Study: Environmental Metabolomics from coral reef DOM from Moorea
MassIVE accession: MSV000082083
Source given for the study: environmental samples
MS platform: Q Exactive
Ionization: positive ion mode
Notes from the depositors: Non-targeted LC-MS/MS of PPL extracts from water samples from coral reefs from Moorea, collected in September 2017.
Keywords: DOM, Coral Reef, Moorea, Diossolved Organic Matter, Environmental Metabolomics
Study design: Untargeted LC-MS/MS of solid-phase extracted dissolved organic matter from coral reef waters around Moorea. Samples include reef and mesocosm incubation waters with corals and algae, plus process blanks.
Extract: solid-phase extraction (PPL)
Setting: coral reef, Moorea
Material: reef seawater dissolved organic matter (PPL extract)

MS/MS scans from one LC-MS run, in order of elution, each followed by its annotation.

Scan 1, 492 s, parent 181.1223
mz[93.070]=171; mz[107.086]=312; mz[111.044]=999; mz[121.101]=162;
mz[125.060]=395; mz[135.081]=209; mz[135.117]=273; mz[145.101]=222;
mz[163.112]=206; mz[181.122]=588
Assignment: Likely formula C11H16O2 ([M+H]+, ion C11H17O2+). (p = 0.84).
Peak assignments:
  93.070 = C7H9+
  107.086 = C8H11+
  111.044 = C6H7O2+
  121.101 = C9H13+
  125.060 = C7H9O2+
  135.081 = C9H11O+
  135.117 = C10H15+
  145.101 = C11H13+
  163.112 = C11H15O+
  181.122 = C11H17O2+ precursor

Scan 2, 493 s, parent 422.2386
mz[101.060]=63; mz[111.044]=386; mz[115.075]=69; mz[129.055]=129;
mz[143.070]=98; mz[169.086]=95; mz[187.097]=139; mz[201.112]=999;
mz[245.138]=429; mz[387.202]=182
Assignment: Likely formula C19H32O9 ([M+NH4]+, ion C19H36NO9+). (p = 0.98).
Peak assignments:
  101.060 = C5H9O2+
  111.044 = C6H7O2+
  115.075 = C6H11O2+
  129.055 = C6H9O3+
  143.070 = C7H11O3+
  169.086 = C9H13O3+
  187.097 = C9H15O4+
  201.112 = C10H17O4+
  245.138 = C12H21O5+
  387.202 = C19H31O8+

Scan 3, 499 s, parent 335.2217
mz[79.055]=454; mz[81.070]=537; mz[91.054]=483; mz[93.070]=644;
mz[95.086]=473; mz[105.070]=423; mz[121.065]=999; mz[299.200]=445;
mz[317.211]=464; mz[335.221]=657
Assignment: Likely formula C20H30O4 ([M+H]+, ion C20H31O4+). (p = 0.82).
Peak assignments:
  79.055 = C6H7+
  81.070 = C6H9+
  91.054 = C7H7+
  93.070 = C7H9+
  95.086 = C7H11+
  105.070 = C8H9+
  121.065 = C8H9O+
  299.200 = C20H27O2+
  317.211 = C20H29O3+
  335.221 = C20H31O4+ precursor

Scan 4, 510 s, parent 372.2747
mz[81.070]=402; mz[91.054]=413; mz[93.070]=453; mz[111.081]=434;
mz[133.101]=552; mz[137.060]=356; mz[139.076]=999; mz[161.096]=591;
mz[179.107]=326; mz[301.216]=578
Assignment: Likely formula C20H34O5 ([M+NH4]+, ion C20H38NO5+). (p = 0.98).
Peak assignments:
  81.070 = C6H9+
  91.054 = C7H7+
  93.070 = C7H9+
  111.081 = C7H11O+
  133.101 = C10H13+
  137.060 = C8H9O2+
  139.076 = C8H11O2+
  161.096 = C11H13O+
  179.107 = C11H15O2+
  301.216 = C20H29O2+

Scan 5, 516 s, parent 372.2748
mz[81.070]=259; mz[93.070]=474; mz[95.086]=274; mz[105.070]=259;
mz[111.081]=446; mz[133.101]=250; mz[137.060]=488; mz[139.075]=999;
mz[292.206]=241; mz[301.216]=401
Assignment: Likely formula C20H34O5 ([M+NH4]+, ion C20H38NO5+). (p = 0.97).
Peak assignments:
  81.070 = C6H9+
  93.070 = C7H9+
  95.086 = C7H11+
  105.070 = C8H9+
  111.081 = C7H11O+
  133.101 = C10H13+
  137.060 = C8H9O2+
  139.075 = C8H11O2+
  301.216 = C20H29O2+

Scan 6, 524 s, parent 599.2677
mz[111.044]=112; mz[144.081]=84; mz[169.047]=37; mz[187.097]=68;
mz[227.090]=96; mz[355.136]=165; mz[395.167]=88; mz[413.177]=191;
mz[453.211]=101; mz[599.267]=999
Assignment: Likely formula C27H44O13 ([M+Na]+, ion C27H44NaO13+). (p = 0.96).
Peak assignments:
  111.044 = C6H7O2+
  169.047 = C6H10NaO4+
  187.097 = C9H15O4+
  227.090 = C9H16NaO5+
  355.136 = C15H24NaO8+
  395.167 = C18H28NaO8+
  413.177 = C18H30NaO9+
  453.211 = C21H34NaO9+
  599.267 = C27H44NaO13+ precursor

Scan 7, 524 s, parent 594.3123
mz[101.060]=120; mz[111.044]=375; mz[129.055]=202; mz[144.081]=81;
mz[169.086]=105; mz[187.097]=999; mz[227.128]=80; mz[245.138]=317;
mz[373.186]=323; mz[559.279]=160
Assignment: Likely formula C27H44O13 ([M+NH4]+, ion C27H48NO13+). Class: Carboxylic acids and derivatives. (p = 0.97).
Peak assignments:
  101.060 = C5H9O2+
  111.044 = C6H7O2+
  129.055 = C6H9O3+
  169.086 = C9H13O3+
  187.097 = C9H15O4+
  227.128 = C12H19O4+
  245.138 = C12H21O5+
  373.186 = C18H29O8+

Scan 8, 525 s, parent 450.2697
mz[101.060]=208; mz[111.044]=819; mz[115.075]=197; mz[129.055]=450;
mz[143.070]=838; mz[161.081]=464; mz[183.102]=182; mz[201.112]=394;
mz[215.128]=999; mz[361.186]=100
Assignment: Likely formula C21H36O9 ([M+NH4]+, ion C21H40NO9+). (p = 0.98).
Peak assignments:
  101.060 = C5H9O2+
  111.044 = C6H7O2+
  115.075 = C6H11O2+
  129.055 = C6H9O3+
  143.070 = C7H11O3+
  161.081 = C7H13O4+
  183.102 = C10H15O3+
  201.112 = C10H17O4+
  215.128 = C11H19O4+
  361.186 = C17H29O8+

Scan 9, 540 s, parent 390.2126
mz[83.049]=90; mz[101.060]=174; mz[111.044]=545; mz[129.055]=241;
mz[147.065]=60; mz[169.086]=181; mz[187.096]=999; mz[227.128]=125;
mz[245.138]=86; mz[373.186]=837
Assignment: Composition C18H32NO8+; not identified further. (p = 1.00).
Peak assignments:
  83.049 = C5H7O+
  101.060 = C5H9O2+
  111.044 = C6H7O2+
  129.055 = C6H9O3+
  147.065 = C6H11O4+
  169.086 = C9H13O3+
  187.096 = C9H15O4+
  227.128 = C12H19O4+
  245.138 = C12H21O5+
  373.186 = C18H29O8+

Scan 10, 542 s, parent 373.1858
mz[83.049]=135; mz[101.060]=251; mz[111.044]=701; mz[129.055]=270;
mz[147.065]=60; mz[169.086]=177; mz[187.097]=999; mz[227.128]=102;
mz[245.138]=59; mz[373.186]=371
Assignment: Composition C18H29O8+; not identified further. (p = 0.96).
Peak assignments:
  83.049 = C5H7O+
  101.060 = C5H9O2+
  111.044 = C6H7O2+
  129.055 = C6H9O3+
  147.065 = C6H11O4+
  169.086 = C9H13O3+
  187.097 = C9H15O4+
  227.128 = C12H19O4+
  245.138 = C12H21O5+
  373.186 = C18H29O8+ precursor

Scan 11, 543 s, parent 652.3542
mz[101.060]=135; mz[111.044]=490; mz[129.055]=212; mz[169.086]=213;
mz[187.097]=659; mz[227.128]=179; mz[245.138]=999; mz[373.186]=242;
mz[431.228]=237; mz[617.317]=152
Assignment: Likely formula C30H50O14 ([M+NH4]+, ion C30H54NO14+). (p = 0.92).
Peak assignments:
  101.060 = C5H9O2+
  111.044 = C6H7O2+
  129.055 = C6H9O3+
  169.086 = C9H13O3+
  187.097 = C9H15O4+
  227.128 = C12H19O4+
  245.138 = C12H21O5+
  373.186 = C18H29O8+
  431.228 = C21H35O9+
  617.317 = C30H49O13+

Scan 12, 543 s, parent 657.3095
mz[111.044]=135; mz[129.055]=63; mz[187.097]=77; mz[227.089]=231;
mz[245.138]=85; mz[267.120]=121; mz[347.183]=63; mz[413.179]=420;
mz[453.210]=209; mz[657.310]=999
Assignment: Likely formula C30H50O14 ([M+Na]+, ion C30H50NaO14+). (p = 0.96).
Peak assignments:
  111.044 = C6H7O2+
  129.055 = C6H9O3+
  187.097 = C9H15O4+
  227.089 = C9H16NaO5+
  245.138 = C12H21O5+
  267.120 = C12H20NaO5+
  347.183 = C18H28NaO5+
  413.179 = C18H30NaO9+
  453.210 = C21H34NaO9+
  657.310 = C30H50NaO14+ precursor

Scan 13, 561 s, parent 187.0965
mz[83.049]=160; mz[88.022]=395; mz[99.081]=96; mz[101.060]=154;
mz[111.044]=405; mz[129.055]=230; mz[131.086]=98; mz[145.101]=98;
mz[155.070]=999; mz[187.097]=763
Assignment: Composition C9H15O4+; not identified further. (p = 0.99).
Peak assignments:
  83.049 = C5H7O+
  99.081 = C6H11O+
  101.060 = C5H9O2+
  111.044 = C6H7O2+
  129.055 = C6H9O3+
  155.070 = C8H11O3+
  187.097 = C9H15O4+ precursor

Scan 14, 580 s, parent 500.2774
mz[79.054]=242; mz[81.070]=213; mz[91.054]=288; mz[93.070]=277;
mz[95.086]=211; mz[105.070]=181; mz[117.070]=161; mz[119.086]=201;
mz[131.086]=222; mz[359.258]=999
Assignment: Fragments are those of a lysophosphatidylethanolamine. Mass fits LPE 20:5, C25H42NO7P, as [M+H]+.
Peak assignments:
  79.054 = C6H7+
  81.070 = C6H9+
  91.054 = C7H7+
  93.070 = C7H9+
  95.086 = C7H11+
  105.070 = C8H9+
  117.070 = C9H9+
  119.086 = C9H11+
  131.086 = C10H11+
  359.258 = C23H35O3+

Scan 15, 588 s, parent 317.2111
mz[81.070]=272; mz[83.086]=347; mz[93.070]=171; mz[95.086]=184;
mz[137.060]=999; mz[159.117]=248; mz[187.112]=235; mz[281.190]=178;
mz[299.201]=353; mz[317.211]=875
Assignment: Level 3: related to the [M+H-H2O]+ ion of 12,15-dihydroxy-7-methyl-8-oxabicyclo[11.3.0]hexadeca-2,10-dien-9-one, CC1CCCC=CC2CC(O)CC2C(O)C=CC(=O)O1, with +C4H6 (+54.0470 Da). Ion formula C20H29O3+. Treat the relationship as a lead only.
Peak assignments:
  81.070 = C6H9+
  83.086 = C6H11+
  93.070 = C7H9+
  95.086 = C7H11+
  159.117 = C12H15+
  187.112 = C13H15O+
  281.190 = C20H25O+
  299.201 = C20H27O2+
  317.211 = C20H29O3+ precursor

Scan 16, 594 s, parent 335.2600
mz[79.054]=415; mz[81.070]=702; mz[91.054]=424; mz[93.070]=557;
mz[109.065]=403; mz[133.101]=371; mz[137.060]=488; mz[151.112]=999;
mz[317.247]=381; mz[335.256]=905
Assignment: Level 3: related to the [M+H]+ ion of 8-[3-oxo-2-[(E)-pent-2-enyl]cyclopenten-1-yl]octanoic acid, CCC=CCC1=C(CCCCCCCC(=O)O)CCC1=O, with +C3H6 (+42.0470 Da). That gives C21H34O3 ([M+H]+). Treat the relationship as a lead only.
Peak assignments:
  79.054 = C6H7+
  81.070 = C6H9+
  91.054 = C7H7+
  93.070 = C7H9+
  109.065 = C7H9O+
  133.101 = C10H13+
  151.112 = C10H15O+
  317.247 = C21H33O2+
  335.256 = C21H35O3+ precursor

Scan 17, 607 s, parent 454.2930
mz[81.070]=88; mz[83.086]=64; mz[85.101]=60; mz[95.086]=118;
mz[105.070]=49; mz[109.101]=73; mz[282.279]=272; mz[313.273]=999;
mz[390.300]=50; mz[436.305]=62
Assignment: LPE 16:0, C21H44NO7P, [M+H]+; lysophosphatidylethanolamine by its class-specific fragments.
Peak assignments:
  81.070 = C6H9+
  83.086 = C6H11+
  85.101 = C6H13+
  95.086 = C7H11+
  105.070 = C8H9+
  109.101 = C8H13+
  282.279 = C18H36NO+
  313.273 = C19H37O3+

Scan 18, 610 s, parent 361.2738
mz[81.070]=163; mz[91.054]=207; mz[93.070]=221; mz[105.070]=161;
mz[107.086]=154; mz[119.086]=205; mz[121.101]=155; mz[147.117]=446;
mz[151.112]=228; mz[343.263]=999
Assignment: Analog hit: 8-[3-oxo-2-[(E)-pent-2-enyl]cyclopenten-1-yl]octanoic acid | CCC=CCC1=C(CCCCCCCC(=O)O)CCC1=O | [M+H]+ | delta +68.0626 | +C5H8. That gives C23H36O3 ([M+H]+). Treat the relationship as a lead only.
Peak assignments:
  81.070 = C6H9+
  91.054 = C7H7+
  93.070 = C7H9+
  105.070 = C8H9+
  107.086 = C8H11+
  119.086 = C9H11+
  121.101 = C9H13+
  147.117 = C11H15+
  343.263 = C23H35O2+

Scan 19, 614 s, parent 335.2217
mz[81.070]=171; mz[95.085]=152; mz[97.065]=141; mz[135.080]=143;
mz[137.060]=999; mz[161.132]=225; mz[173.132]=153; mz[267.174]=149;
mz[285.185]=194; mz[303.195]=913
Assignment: Composition C20H31O4+; not identified further. (p = 1.00).
Peak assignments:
  81.070 = C6H9+
  95.085 = C7H11+
  97.065 = C6H9O+
  135.080 = C9H11O+
  137.060 = C8H9O2+
  161.132 = C12H17+
  173.132 = C13H17+
  267.174 = C19H23O+
  285.185 = C19H25O2+
  303.195 = C19H27O3+

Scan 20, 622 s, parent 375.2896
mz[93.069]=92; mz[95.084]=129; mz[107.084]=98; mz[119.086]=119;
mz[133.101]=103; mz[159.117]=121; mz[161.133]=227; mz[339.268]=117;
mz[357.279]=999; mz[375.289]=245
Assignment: Composition C24H39O3+; not identified further. (p = 1.00).
Peak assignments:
  119.086 = C9H11+
  133.101 = C10H13+
  159.117 = C12H15+
  161.133 = C12H17+
  339.268 = C24H35O+
  357.279 = C24H37O2+
  375.289 = C24H39O3+ precursor

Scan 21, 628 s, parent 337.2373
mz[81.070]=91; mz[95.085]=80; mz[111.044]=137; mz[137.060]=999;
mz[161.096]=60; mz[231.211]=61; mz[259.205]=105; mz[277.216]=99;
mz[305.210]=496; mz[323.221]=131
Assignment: Composition C20H33O4+; not identified further. (p = 1.00).
Peak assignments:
  81.070 = C6H9+
  95.085 = C7H11+
  111.044 = C6H7O2+
  137.060 = C8H9O2+
  161.096 = C11H13O+
  231.211 = C17H27+
  259.205 = C18H27O+
  277.216 = C18H29O2+
  305.210 = C19H29O3+
  323.221 = C19H31O4+

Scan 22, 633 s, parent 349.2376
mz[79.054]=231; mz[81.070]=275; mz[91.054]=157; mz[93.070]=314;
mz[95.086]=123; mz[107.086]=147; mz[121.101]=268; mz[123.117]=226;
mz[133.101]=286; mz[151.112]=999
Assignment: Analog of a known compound (C=CCCC=CC#CCCCCCCCCC1C(=O)OC(C)C1O); mass difference +15.9949, +O. Formula C21H32O4, [M+H]+. The scaffold is a hypothesis.
Peak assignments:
  79.054 = C6H7+
  81.070 = C6H9+
  91.054 = C7H7+
  93.070 = C7H9+
  95.086 = C7H11+
  107.086 = C8H11+
  121.101 = C9H13+
  133.101 = C10H13+
  151.112 = C10H15O+

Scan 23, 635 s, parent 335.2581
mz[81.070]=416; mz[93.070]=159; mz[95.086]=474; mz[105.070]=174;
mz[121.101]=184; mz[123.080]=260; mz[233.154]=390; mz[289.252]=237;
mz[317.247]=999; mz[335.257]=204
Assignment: Level 3: related to the [M+H]+ ion of 6-Oxocativic acid, CC1=CC(=O)C2C(C)(C)CCCC2(C)C1CCC(C)CC(=O)O, with +CH2 (+14.0157 Da). So [M+H]+ of C21H34O3. Treat the relationship as a lead only.
Peak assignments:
  81.070 = C6H9+
  93.070 = C7H9+
  95.086 = C7H11+
  105.070 = C8H9+
  121.101 = C9H13+
  123.080 = C8H11O+
  289.252 = C20H33O+
  317.247 = C21H33O2+
  335.257 = C21H35O3+ precursor

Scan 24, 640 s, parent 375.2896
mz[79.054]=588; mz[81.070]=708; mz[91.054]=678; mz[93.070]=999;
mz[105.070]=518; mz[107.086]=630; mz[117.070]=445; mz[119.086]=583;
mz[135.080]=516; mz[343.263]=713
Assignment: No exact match. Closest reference: terpestacin, CC1=CCC2(C)C(=O)C(=O)C(=C(C)CO)C2CCC(C)C(O)CCC(C)=CCC1 ([M+H]+ 403.2843), shifted by -27.9949 (-CO). So [M+H]+ of C24H38O3. The scaffold is a hypothesis.
Peak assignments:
  79.054 = C6H7+
  81.070 = C6H9+
  91.054 = C7H7+
  93.070 = C7H9+
  105.070 = C8H9+
  107.086 = C8H11+
  117.070 = C9H9+
  119.086 = C9H11+
  135.080 = C9H11O+

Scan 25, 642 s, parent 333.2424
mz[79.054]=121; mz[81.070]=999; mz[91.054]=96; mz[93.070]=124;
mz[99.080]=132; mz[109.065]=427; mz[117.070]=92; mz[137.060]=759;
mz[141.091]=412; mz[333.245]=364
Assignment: Composition C21H33O3+; not identified further. (p = 0.99).
Peak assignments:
  79.054 = C6H7+
  81.070 = C6H9+
  91.054 = C7H7+
  93.070 = C7H9+
  99.080 = C6H11O+
  109.065 = C7H9O+
  117.070 = C9H9+
  137.060 = C8H9O2+
  141.091 = C8H13O2+
  333.245 = C21H33O3+ precursor

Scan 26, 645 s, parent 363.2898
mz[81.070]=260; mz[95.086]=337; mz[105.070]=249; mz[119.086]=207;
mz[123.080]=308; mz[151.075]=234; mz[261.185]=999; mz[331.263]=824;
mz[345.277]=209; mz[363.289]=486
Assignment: Composition C23H39O3+; not identified further. (p = 0.96).
Peak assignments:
  81.070 = C6H9+
  95.086 = C7H11+
  105.070 = C8H9+
  119.086 = C9H11+
  123.080 = C8H11O+
  151.075 = C9H11O2+
  261.185 = C17H25O2+
  331.263 = C22H35O2+
  345.277 = C23H37O2+
  363.289 = C23H39O3+ precursor

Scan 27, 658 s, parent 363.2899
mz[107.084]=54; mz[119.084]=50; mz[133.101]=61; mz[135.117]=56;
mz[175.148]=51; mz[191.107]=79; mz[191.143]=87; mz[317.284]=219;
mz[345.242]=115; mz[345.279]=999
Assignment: Composition C23H39O3+; not identified further. (p = 0.94).
Peak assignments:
  133.101 = C10H13+
  135.117 = C10H15+
  175.148 = C13H19+
  191.107 = C12H15O2+
  191.143 = C13H19O+
  317.284 = C22H37O+
  345.279 = C23H37O2+

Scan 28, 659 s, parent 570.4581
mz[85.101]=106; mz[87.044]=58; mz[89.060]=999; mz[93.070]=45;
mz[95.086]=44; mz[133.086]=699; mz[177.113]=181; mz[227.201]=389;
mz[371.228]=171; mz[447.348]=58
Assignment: Likely formula C29H60O9 ([M+NH4]+, ion C29H64NO9+). (p = 0.95).
Peak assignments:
  85.101 = C6H13+
  87.044 = C4H7O2+
  89.060 = C4H9O2+
  93.070 = C7H9+
  95.086 = C7H11+
  133.086 = C6H13O3+
  177.113 = C8H17O4+
  227.201 = C14H27O2+
  371.228 = C16H35O9+
Structure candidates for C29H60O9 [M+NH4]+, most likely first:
  CCCCCCCCCCCCCOCCOCCOCCOCCOCCOCCOCCOCCO: 0.30
  CC(C)CCCCCCCCCCOCCOCCOCCOCCOCCOCCOCCOCCO: 0.07
  none of these: 0.63

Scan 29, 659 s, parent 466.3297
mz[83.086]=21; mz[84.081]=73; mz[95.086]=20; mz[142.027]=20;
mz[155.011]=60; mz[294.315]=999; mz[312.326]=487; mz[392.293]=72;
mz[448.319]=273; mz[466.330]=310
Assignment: Likely formula C23H48NO6P ([M+H]+, ion C23H49NO6P+). (p = 0.97).
Peak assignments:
  84.081 = C5H10N+
  155.011 = C3H8O5P+
  294.315 = C20H40N+
  312.326 = C20H42NO+
  392.293 = C20H43NO4P+
  448.319 = C23H47NO5P+
  466.330 = C23H49NO6P+ precursor

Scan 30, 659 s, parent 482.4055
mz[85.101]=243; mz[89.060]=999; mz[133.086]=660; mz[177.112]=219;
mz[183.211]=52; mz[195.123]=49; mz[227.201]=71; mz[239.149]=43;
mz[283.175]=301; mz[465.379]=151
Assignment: Likely formula C25H52O7 ([M+NH4]+, ion C25H56NO7+). Class: Organooxygen compounds. (p = 0.98).
Peak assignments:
  85.101 = C6H13+
  183.211 = C13H27+
  195.123 = C8H19O5+
  227.201 = C14H27O2+
  239.149 = C10H23O6+
  283.175 = C12H27O7+
  465.379 = C25H53O7+
Structure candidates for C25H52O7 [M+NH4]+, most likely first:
  CCCCCCCCCCCCCOCCOCCOCCOCCOCCOCCO: 0.30
  CC(C)CCCCCCCCCCOCCOCCOCCOCCOCCOCCO: 0.09
  none of these: 0.61

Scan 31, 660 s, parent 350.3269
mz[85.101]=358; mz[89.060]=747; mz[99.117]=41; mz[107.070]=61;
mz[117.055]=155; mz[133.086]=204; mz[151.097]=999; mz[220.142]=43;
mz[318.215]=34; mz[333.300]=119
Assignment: Likely formula C19H40O4 ([M+NH4]+, ion C19H44NO4+). (p = 0.96).
Peak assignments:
  85.101 = C6H13+
  99.117 = C7H15+
  107.070 = C4H11O3+
  117.055 = C5H9O3+
  151.097 = C6H15O4+
  333.300 = C19H41O4+
Structure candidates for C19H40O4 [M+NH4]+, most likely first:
  2-[2-(2-tridecoxyethoxy)ethoxy]ethanol, CCCCCCCCCCCCCOCCOCCOCCO: 0.48
  none of these: 0.52

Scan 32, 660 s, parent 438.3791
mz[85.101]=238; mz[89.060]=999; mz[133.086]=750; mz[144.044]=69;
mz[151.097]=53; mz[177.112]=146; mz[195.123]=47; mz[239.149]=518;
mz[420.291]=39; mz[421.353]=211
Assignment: Likely formula C23H48O6 ([M+NH4]+, ion C23H52NO6+). (p = 0.98).
Peak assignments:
  85.101 = C6H13+
  151.097 = C6H15O4+
  195.123 = C8H19O5+
  239.149 = C10H23O6+
  421.353 = C23H49O6+
Structure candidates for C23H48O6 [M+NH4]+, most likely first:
  2-[2-[2-[2-(2-tridecoxyethoxy)ethoxy]ethoxy]ethoxy]ethanol, CCCCCCCCCCCCCOCCOCCOCCOCCOCCO: 0.30
  none of these: 0.70

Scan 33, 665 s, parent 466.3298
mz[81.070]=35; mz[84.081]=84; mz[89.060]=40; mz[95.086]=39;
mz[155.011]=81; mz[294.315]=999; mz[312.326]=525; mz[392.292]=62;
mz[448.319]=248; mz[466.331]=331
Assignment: Likely formula C23H48NO6P ([M+H]+, ion C23H49NO6P+). (p = 0.95).
Peak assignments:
  84.081 = C5H10N+
  155.011 = C3H8O5P+
  294.315 = C20H40N+
  312.326 = C20H42NO+
  392.292 = C20H43NO4P+
  448.319 = C23H47NO5P+
  466.331 = C23H49NO6P+ precursor

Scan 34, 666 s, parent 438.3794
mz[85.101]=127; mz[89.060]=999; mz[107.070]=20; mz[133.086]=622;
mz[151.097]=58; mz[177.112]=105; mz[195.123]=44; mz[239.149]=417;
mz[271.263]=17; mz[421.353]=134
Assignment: Likely formula C23H48O6 ([M+NH4]+, ion C23H52NO6+). Class: Organooxygen compounds. (p = 0.99).
Peak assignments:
  85.101 = C6H13+
  151.097 = C6H15O4+
  195.123 = C8H19O5+
  239.149 = C10H23O6+
  421.353 = C23H49O6+
Structure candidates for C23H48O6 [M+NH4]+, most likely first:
  2-[2-[2-[2-(2-tridecoxyethoxy)ethoxy]ethoxy]ethoxy]ethanol, CCCCCCCCCCCCCOCCOCCOCCOCCOCCO: 0.30
  none of these: 0.70

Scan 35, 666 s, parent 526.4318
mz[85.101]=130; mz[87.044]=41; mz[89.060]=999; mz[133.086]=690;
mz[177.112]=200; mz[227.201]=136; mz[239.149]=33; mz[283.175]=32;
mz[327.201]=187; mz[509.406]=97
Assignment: Likely formula C27H56O8 ([M+NH4]+, ion C27H60NO8+). (p = 0.96).
Peak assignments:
  85.101 = C6H13+
  87.044 = C4H7O2+
  227.201 = C14H27O2+
  327.201 = C14H31O8+
  509.406 = C27H57O8+
Structure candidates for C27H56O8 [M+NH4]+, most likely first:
  CCCCCCCCCCCCCOCCOCCOCCOCCOCCOCCOCCO: 0.19
  CCCCCCCCCCCC(C)OCCOCCOCCOCCOCCOCCOCCO (in silico): 0.10
  none of these: 0.71

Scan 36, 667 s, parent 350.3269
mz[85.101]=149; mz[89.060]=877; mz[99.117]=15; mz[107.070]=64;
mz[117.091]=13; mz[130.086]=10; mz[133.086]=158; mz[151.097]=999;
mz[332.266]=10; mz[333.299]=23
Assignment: Likely formula C19H40O4 ([M+NH4]+, ion C19H44NO4+). (p = 0.94).
Peak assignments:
  85.101 = C6H13+
  107.070 = C4H11O3+
  151.097 = C6H15O4+
Structure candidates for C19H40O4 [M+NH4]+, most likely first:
  2-[2-(2-tridecoxyethoxy)ethoxy]ethanol, CCCCCCCCCCCCCOCCOCCOCCO: 0.50
  2-[2-(2-tridecan-2-yloxyethoxy)ethoxy]ethanol, CCCCCCCCCCCC(C)OCCOCCOCCO: 0.09
  none of these: 0.41

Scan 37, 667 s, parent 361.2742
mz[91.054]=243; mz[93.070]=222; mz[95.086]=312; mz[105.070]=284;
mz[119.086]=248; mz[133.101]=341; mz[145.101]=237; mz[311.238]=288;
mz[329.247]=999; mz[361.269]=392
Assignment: Likely formula C23H36O3 ([M+H]+, ion C23H37O3+). (p = 0.82).
Peak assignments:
  91.054 = C7H7+
  93.070 = C7H9+
  95.086 = C7H11+
  105.070 = C8H9+
  119.086 = C9H11+
  133.101 = C10H13+
  145.101 = C11H13+
  311.238 = C22H31O+
  329.247 = C22H33O2+

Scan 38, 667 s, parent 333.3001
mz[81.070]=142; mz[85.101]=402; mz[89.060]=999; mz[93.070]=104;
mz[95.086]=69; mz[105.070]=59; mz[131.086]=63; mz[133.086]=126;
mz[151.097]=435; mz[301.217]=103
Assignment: Likely formula C19H40O4 ([M+H]+, ion C19H41O4+). (p = 0.96).
Peak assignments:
  81.070 = C6H9+
  85.101 = C6H13+
  93.070 = C7H9+
  95.086 = C7H11+
  105.070 = C8H9+
  151.097 = C6H15O4+
Structure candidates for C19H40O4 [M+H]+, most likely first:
  2-[2-(2-tridecoxyethoxy)ethoxy]ethanol, CCCCCCCCCCCCCOCCOCCOCCO: 0.51
  none of these: 0.49
